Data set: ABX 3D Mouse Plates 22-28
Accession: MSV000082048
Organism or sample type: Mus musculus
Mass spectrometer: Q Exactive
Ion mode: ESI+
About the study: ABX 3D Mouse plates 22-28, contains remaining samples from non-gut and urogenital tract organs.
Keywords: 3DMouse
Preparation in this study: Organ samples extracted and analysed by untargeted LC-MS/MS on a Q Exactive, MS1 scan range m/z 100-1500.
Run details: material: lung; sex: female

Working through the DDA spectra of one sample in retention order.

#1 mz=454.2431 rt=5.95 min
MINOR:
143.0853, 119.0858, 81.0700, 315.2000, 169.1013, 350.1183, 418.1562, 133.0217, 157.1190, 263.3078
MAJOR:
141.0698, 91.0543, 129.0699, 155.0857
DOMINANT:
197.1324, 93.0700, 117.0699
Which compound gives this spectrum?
Ion C23H36NO8+, likely [M+NH4]+ of C23H32O8; structure open. (p = 0.95).
Annotated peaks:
- 81.0700 C6H9+
- 91.0543 C7H7+
- 93.0700 C7H9+
- 117.0699 C9H9+
- 119.0858 C9H11+
- 129.0699 C10H9+
- 141.0698 C11H9+
- 143.0853 C11H11+
- 155.0857 C12H11+
- 169.1013 C13H13+
- 197.1324 C15H17+

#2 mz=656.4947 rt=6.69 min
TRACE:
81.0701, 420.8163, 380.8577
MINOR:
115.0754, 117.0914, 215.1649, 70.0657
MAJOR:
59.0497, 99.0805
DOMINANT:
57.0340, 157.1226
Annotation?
Ion C33H70NO11+, likely [M+NH4]+ of C33H66O11; structure open. Class: Organooxygen compounds. (p = 0.96).
Annotated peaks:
- 57.0340 C3H5O+
- 59.0497 C3H7O+
- 81.0701 C6H9+
- 99.0805 C6H11O+
- 115.0754 C6H11O2+
- 117.0914 C6H13O2+
- 157.1226 C9H17O2+
- 215.1649 C12H23O3+
Structure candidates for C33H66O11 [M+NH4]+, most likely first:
- C=CCOCC(C)OCC(C)OCC(C)OCC(C)OCC(C)OCC(C)OCC(C)OCC(C)OCC(C)OCC(C)O (in silico): 0.10
- C=CCOC(C)COC(C)COC(C)COC(C)COC(C)COC(C)COC(C)COC(C)COC(C)COC(C)CO (in silico): 0.08
- CCC(C)(C)C(=O)OCC(C)OCC(C)OCC(C)OCC(C)OCC(C)OCC(C)OCC(C)OCC(C)OCC(C)O: 0.03
- C=CCOCCCOCCCOCCCOCCCOCCCOCCCOCCCOCCCOCCCOCC(C)O: 0.03
- not listed: 0.76

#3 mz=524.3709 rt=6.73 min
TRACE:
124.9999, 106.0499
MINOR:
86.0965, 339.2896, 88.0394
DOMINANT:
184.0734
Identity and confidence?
Ion formula C26H55NO7P+; adduct and structure open. Class: Glycerophospholipids. (p = 1.00).
Annotated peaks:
- 86.0965 C5H12N+
- 88.0394 C3H6NO2+
- 106.0499 C3H8NO3+
- 124.9999 C2H6O4P+
- 184.0734 C5H15NO4P+
- 339.2896 C21H39O3+

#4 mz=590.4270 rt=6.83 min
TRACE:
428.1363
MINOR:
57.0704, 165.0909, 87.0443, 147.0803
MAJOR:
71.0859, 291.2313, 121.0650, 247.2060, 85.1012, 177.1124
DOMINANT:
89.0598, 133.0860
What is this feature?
Ion C31H60NO9+, likely [M+NH4]+ of C31H56O9; structure open. Class: Phenol ethers. (p = 0.98).
Annotated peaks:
- 57.0704 C4H9+
- 71.0859 C5H11+
- 85.1012 C6H13+
- 87.0443 C4H7O2+
- 121.0650 C8H9O+
- 147.0803 C10H11O+
- 165.0909 C10H13O2+
- 247.2060 C17H27O+
- 291.2313 C19H31O2+
Structure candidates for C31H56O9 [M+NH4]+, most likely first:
- CCCCCCCCCc1ccc(OCCOCCOCCOCCOCCOCCOCCOCCO)cc1: 0.42
- CCCCCCC(C)(C)c1ccc(OCCOCCOCCOCCOCCOCCOCCOCCO)cc1: 0.07
- CCC(C)CCC(CC)c1ccc(OCCOCCOCCOCCOCCOCCOCCOCCO)cc1: 0.03
- not listed: 0.48

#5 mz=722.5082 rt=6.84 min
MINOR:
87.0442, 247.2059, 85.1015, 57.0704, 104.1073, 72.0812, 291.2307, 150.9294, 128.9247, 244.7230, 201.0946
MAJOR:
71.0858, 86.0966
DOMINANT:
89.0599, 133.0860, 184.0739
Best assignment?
Formula only (level 4): ion C41H73NO7P+; adduct uncertain.
Annotated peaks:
- 57.0704 C4H9+
- 71.0858 C5H11+
- 72.0812 C4H10N+
- 85.1015 C6H13+
- 86.0966 C5H12N+
- 87.0442 C4H7O2+
- 104.1073 C5H14NO+
- 184.0739 C5H15NO4P+
- 247.2059 C17H27O+
